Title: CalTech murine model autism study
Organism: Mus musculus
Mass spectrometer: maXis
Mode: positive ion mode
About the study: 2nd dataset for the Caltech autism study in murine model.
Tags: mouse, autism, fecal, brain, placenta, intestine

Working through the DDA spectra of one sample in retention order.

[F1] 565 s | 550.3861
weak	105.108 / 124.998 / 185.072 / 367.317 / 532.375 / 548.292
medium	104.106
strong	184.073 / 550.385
LPC 20:1, C28H56NO7P, [M+H]+; lysophosphatidylcholine by its class-specific fragments.
Peak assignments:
- m/z 104.106 C5H14NO+
- m/z 184.073 C5H15NO4P+
- m/z 367.317 C23H43O3+
- m/z 532.375 C28H55NO6P+ (H2O lost)
- m/z 550.385 C28H57NO7P+ precursor

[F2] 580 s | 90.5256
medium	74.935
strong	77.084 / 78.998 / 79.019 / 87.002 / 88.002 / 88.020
Not annotated.

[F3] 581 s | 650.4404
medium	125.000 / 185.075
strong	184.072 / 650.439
The ion is C33H65NO9P+. Likely class: Glycerophospholipids.
Peak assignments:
- m/z 125.000 C2H6O4P+
- m/z 184.072 C5H15NO4P+
- m/z 650.439 C33H65NO9P+ precursor

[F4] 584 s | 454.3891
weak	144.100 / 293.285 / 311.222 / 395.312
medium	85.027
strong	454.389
Fragments are those of a acylcarnitine. Mass fits CAR 20:1, C27H51NO4, as [M+H]+.
Peak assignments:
- m/z 85.027 C4H5O2+
- m/z 144.100 C7H14NO2+
- m/z 395.312 C24H43O4+ (C3H9N lost)
- m/z 454.389 C27H52NO4+ precursor

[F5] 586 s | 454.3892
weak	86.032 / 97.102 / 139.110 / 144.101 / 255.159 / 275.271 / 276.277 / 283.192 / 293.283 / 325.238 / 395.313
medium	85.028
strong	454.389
CAR 20:1, C27H51NO4, [M+H]+; acylcarnitine by its class-specific fragments.
Peak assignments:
- m/z 85.028 C4H5O2+
- m/z 139.110 C9H15O+
- m/z 144.101 C7H14NO2+
- m/z 293.283 C20H37O+
- m/z 395.313 C24H43O4+ (C3H9N lost)
- m/z 454.389 C27H52NO4+ precursor

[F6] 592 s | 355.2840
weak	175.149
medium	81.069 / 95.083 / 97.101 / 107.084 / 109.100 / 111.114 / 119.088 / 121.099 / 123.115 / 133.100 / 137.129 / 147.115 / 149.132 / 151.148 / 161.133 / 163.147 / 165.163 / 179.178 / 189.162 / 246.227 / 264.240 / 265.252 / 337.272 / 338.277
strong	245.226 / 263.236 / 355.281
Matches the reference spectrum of MG 18:2: C21H38O4, ion [M+H]+. Compound class: monoacylglycerol.
Peak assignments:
- m/z 81.069 C6H9+
- m/z 97.101 C7H13+
- m/z 107.084 C8H11+
- m/z 109.100 C8H13+
- m/z 123.115 C9H15+
- m/z 133.100 C10H13+
- m/z 149.132 C11H17+
- m/z 151.148 C11H19+
- m/z 163.147 C12H19+
- m/z 165.163 C12H21+
- m/z 179.178 C13H23+
- m/z 189.162 C14H21+
- m/z 263.236 C18H31O+ (C3H8O3 lost)
- m/z 265.252 C18H33O+ (C3H6O3 lost)
- m/z 337.272 C21H37O3+ (H2O lost)
- m/z 355.281 C21H39O4+ precursor

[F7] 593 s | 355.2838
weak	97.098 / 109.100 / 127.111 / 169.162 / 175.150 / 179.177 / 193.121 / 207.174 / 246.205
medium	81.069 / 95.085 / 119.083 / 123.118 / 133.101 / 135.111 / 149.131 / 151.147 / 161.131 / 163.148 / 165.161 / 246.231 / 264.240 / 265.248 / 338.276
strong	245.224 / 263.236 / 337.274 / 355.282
C21H39O4+; most likely C21H38O4 as [M+H]+. No structure assigned. Likely class: Fatty Acyls.
Peak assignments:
- m/z 81.069 C6H9+
- m/z 95.085 C7H11+
- m/z 109.100 C8H13+
- m/z 133.101 C10H13+
- m/z 149.131 C11H17+
- m/z 151.147 C11H19+
- m/z 161.131 C12H17+
- m/z 163.148 C12H19+
- m/z 245.224 C18H29+
- m/z 263.236 C18H31O+ (C3H8O3 lost)
- m/z 355.282 C21H39O4+ precursor

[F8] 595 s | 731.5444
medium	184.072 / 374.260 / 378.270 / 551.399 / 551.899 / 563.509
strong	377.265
The ion is C42H76NaO8+.
Peak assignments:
- m/z 374.260 C27H34O+•

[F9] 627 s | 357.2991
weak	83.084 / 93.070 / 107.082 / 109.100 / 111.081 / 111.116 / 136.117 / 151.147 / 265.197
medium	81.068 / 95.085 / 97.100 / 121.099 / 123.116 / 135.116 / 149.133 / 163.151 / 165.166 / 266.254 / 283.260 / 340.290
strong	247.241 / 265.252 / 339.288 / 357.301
Lipid MG 18:1 (C21H40O4, [M+H]+), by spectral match. Compound class: monoacylglycerol.
Peak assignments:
- m/z 95.085 C7H11+
- m/z 97.100 C7H13+
- m/z 109.100 C8H13+
- m/z 111.116 C8H15+
- m/z 123.116 C9H15+
- m/z 135.116 C10H15+
- m/z 151.147 C11H19+
- m/z 247.241 C18H31+
- m/z 283.260 C18H35O2+ (C3H6O2 lost)
- m/z 339.288 C21H39O3+ (H2O lost)
- m/z 357.301 C21H41O4+ precursor

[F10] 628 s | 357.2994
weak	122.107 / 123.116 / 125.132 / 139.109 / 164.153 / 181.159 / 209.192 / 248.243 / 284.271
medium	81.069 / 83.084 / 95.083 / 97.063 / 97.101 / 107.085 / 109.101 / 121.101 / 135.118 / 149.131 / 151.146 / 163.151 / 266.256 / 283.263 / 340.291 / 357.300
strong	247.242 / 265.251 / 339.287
Lipid MG 18:1 (C21H40O4, [M+H]+), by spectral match. Class: monoacylglycerol.
Peak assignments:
- m/z 81.069 C6H9+
- m/z 83.084 C6H11+
- m/z 97.063 C6H9O+
- m/z 97.101 C7H13+
- m/z 107.085 C8H11+
- m/z 109.101 C8H13+
- m/z 121.101 C9H13+
- m/z 123.116 C9H15+
- m/z 125.132 C9H17+
- m/z 265.251 C18H33O+ (C3H8O3 lost)
- m/z 339.287 C21H39O3+ (H2O lost)
- m/z 357.300 C21H41O4+ precursor

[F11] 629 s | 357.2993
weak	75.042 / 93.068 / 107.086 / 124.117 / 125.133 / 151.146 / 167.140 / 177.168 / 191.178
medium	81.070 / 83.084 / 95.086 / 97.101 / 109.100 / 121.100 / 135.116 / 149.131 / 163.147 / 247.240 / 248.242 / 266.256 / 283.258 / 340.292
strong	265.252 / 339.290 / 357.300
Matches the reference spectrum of MG 18:1: C21H40O4, ion [M+H]+. Class: monoacylglycerol.
Peak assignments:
- m/z 81.070 C6H9+
- m/z 83.084 C6H11+
- m/z 95.086 C7H11+
- m/z 97.101 C7H13+
- m/z 107.086 C8H11+
- m/z 109.100 C8H13+
- m/z 121.100 C9H13+
- m/z 135.116 C10H15+
- m/z 149.131 C11H17+
- m/z 163.147 C12H19+
- m/z 191.178 C14H23+
- m/z 247.240 C18H31+
- m/z 265.252 C18H33O+ (C3H8O3 lost)
- m/z 357.300 C21H41O4+ precursor

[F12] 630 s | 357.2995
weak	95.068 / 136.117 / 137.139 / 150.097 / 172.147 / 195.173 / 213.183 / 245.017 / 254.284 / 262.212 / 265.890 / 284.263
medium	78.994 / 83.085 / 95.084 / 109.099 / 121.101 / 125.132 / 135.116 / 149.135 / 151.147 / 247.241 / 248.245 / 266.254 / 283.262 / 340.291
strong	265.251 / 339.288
Level 3: C21H40O4 | [M+H]+ | MG 18:1 or isomer. Class: monoacylglycerol.
Peak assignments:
- m/z 83.085 C6H11+
- m/z 121.101 C9H13+
- m/z 125.132 C9H17+
- m/z 135.116 C10H15+
- m/z 151.147 C11H19+
- m/z 195.173 C13H23O+
- m/z 213.183 C13H25O2+
- m/z 247.241 C18H31+
- m/z 265.251 C18H33O+ (C3H8O3 lost)
- m/z 283.262 C18H35O2+ (C3H6O2 lost)
- m/z 339.288 C21H39O3+ (H2O lost)

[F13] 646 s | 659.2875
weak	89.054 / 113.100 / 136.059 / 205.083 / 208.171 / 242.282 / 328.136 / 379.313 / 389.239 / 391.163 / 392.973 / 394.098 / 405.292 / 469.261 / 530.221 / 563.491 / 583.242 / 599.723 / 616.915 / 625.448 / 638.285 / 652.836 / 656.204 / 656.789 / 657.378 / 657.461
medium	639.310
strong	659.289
No confident match or formula.

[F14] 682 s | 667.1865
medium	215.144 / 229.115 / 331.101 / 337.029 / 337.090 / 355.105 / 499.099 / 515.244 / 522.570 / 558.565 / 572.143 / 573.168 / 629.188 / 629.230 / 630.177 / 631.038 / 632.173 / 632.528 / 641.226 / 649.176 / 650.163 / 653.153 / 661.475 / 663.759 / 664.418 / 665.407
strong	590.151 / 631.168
Level 4: C27H29F3N8O7S | [M+H]+.
Peak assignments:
- m/z 515.244 C25H30F3N8O+
- m/z 590.151 C26H25F3N6O5S+•
- m/z 629.188 C27H30FN8O7S+ (F2 lost)
- m/z 631.168 C27H26F3N8O5S+ (2 H2O lost)
- m/z 649.176 C27H28F3N8O6S+ (H2O lost)

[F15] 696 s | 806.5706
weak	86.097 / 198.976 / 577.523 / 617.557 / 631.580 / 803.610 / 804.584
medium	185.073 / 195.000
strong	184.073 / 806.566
Fragments are those of a phosphatidylcholine. Mass fits PC 38:6, C46H80NO8P, as [M+H]+.
Peak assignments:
- m/z 86.097 C5H12N+
- m/z 184.073 C5H15NO4P+
- m/z 806.566 C46H81NO8P+ precursor

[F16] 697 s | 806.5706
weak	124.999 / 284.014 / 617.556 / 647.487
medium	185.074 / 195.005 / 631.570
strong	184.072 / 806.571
Lipid: PC 38:6 (C46H80NO8P, [M+H]+).
Peak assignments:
- m/z 124.999 C2H6O4P+
- m/z 184.072 C5H15NO4P+
- m/z 195.005 C5H8O6P+
- m/z 806.571 C46H81NO8P+ precursor

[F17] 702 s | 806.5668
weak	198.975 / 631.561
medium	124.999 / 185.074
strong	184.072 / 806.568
Lipid: PC 38:6 (C46H80NO8P, [M+H]+).
Peak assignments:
- m/z 124.999 C2H6O4P+
- m/z 184.072 C5H15NO4P+
- m/z 806.568 C46H81NO8P+ precursor

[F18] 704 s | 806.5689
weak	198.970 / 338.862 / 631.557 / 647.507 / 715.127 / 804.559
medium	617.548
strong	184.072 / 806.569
Lipid: PC 38:6 (C46H80NO8P, [M+H]+).
Peak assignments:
- m/z 184.072 C5H15NO4P+
- m/z 617.548 C40H73O4+
- m/z 806.569 C46H81NO8P+ precursor

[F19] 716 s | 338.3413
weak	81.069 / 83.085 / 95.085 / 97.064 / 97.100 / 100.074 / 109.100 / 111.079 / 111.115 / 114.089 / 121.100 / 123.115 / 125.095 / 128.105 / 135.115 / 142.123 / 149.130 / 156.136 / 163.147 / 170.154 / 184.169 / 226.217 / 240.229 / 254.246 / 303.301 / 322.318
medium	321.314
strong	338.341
C22H44NO+; most likely C22H43NO as [M+H]+. No structure assigned. Likely class: Fatty Acyls.
Peak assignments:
- m/z 81.069 C6H9+
- m/z 83.085 C6H11+
- m/z 95.085 C7H11+
- m/z 97.064 C6H9O+
- m/z 97.100 C7H13+
- m/z 100.074 C5H10NO+
- m/z 109.100 C8H13+
- m/z 111.079 C7H11O+
- m/z 111.115 C8H15+
- m/z 121.100 C9H13+
- m/z 125.095 C8H13O+
- m/z 142.123 C8H16NO+
- m/z 163.147 C12H19+
- m/z 184.169 C11H22NO+
- m/z 254.246 C16H32NO+ (C6H12 lost)
- m/z 321.314 C22H41O+ (NH3 lost)
- m/z 338.341 C22H44NO+ precursor

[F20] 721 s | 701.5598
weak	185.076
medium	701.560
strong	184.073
[M+H]+ of SM 34:2;O2, C39H77N2O6P.
Peak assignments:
- m/z 184.073 C5H15NO4P+
- m/z 701.560 C39H78N2O6P+ precursor

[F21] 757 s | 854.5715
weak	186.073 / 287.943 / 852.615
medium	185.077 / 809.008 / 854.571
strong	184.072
PC 42:10, C50H80NO8P, [M+H]+; phosphatidylcholine by its class-specific fragments.
Peak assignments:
- m/z 184.072 C5H15NO4P+
- m/z 854.571 C50H81NO8P+ precursor

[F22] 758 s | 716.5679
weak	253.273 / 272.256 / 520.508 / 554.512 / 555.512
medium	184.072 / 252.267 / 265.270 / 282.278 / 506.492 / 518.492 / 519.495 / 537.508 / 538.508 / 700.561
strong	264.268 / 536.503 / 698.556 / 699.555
C40H78NO9+; most likely C40H77NO9 as [M+H]+. No structure assigned. Likely class: Sphingolipids.
Peak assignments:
- m/z 252.267 C17H34N+
- m/z 264.268 C18H34N+
- m/z 272.256 C16H34NO2+
- m/z 282.278 C18H36NO+
- m/z 506.492 C33H64NO2+
- m/z 518.492 C34H64NO2+
- m/z 536.503 C34H66NO3+
- m/z 554.512 C34H68NO4+
- m/z 555.512 C38H67O2+
